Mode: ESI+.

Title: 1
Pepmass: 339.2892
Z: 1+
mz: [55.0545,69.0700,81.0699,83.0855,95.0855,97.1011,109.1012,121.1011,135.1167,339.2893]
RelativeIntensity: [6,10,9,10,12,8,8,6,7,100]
ion: ["C4H7+","C5H9+","C6H9+","C6H11+","C7H11+","C7H13+","C8H13+","C9H13+","C10H15+","precursor"]
Call: C21H39O3+; most likely C21H40O4 as [M+H-H2O]+. No structure assigned. Likely class: Glycerolipids. Estimated probability 0.96. Retention time: 1490 s.

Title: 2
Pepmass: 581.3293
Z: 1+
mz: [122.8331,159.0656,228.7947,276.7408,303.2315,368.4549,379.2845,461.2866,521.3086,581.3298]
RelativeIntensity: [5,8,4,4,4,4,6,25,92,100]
ion: [null,"C7H11O4+",null,null,"C20H31O2+",null,"C23H39O4+","C25H42NaO6+","C27H46NaO8+","precursor"]
Call: C29H50NaO10+; most likely C29H50O10 as [M+Na]+. No structure assigned. Estimated probability 0.97. Retention time: 1501 s.

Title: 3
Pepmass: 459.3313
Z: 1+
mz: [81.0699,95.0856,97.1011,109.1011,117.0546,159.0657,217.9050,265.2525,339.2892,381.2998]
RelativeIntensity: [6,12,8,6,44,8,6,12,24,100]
ion: ["C6H9+","C7H11+","C7H13+","C8H13+","C5H9O3+","C7H11O4+",null,"C18H33O+","C21H39O3+","C23H41O4+"]
Call: C25H47O7+; most likely C25H46O7 as [M+H]+. No structure assigned. Estimated probability 0.99. Retention time: 1504 s.
Structure candidates for C25H46O7 [M+H]+, most likely first: CCCCCCCCCCCCCCCC(CC(=O)OC(CO)COC(C)=O)OC(C)=O, p=9%; not listed, p=91%

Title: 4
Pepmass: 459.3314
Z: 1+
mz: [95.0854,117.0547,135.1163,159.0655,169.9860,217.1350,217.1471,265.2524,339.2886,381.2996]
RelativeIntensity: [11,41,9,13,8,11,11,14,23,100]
ion: ["C7H11+","C5H9O3+","C10H15+","C7H11O4+",null,null,null,"C18H33O+","C21H39O3+","C23H41O4+"]
Call: C25H47O7+; most likely C25H46O7 as [M+H]+. No structure assigned. Estimated probability 0.95. Retention time: 1525 s.
Structure candidates for C25H46O7 [M+H]+, most likely first: CCCCCCCCCCCCCCCC(CC(=O)OC(CO)COC(C)=O)OC(C)=O, p=9%; not listed, p=91%

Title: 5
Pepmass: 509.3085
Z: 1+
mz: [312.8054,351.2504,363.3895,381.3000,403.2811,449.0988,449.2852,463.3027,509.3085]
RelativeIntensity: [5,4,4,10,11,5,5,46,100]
ion: [null,"C19H36NaO4+",null,"C23H41O4+","C23H40NaO4+",null,null,"C25H44NaO6+","precursor"]
Call: C26H46NaO8+; most likely C26H46O8 as [M+Na]+. No structure assigned. Estimated probability 0.97. Retention time: 1535 s.

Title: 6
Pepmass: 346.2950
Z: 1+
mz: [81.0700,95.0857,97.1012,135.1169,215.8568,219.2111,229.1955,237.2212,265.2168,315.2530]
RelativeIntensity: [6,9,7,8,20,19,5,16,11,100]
ion: ["C6H9+","C7H11+","C7H13+","C10H15+",null,"C16H27+","C17H25+","C16H29O+","C17H29O2+","C18H35O4+"]
Call: C19H40NO4+; most likely C19H36O4 as [M+NH4]+. No structure assigned. Likely class: Fatty Acyls. Estimated probability 0.92. Retention time: 1545 s.

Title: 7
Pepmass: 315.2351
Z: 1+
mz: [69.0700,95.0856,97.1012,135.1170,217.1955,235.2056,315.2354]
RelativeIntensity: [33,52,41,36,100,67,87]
ion: ["C5H9+","C7H11+","C7H13+","C10H15+","C16H25+","C16H27O+","precursor"]
Call: Ion C18H35O2S+; neutral C18H34O2S, RDBE 2; structure open. Retention time: 1565 s.

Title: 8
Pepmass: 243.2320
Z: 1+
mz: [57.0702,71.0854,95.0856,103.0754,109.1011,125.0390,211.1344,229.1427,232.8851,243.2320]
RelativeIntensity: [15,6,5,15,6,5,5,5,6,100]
ion: ["C4H9+","C5H11+","C7H11+","C5H11O2+","C8H13+",null,null,null,null,"precursor"]
Call: C15H31O2+; most likely C15H30O2 as [M+H]+. No structure assigned. Likely class: Fatty Acyls. Estimated probability 0.99. Retention time: 1626 s.
Structure candidates for C15H30O2 [M+H]+, most likely first: Methyl tetradecanoate, CCCCCCCCCCCCCC(=O)OC, p=7%; Pentadecanoic acid, CCCCCCCCCCCCCCC(=O)O, p=7%; not listed, p=86%

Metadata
Source given for the study: environmental samples
Sample metadata: method: laboratory 24; material: algae extract 5% in marine DOM; extract: PPL solid-phase extraction
Data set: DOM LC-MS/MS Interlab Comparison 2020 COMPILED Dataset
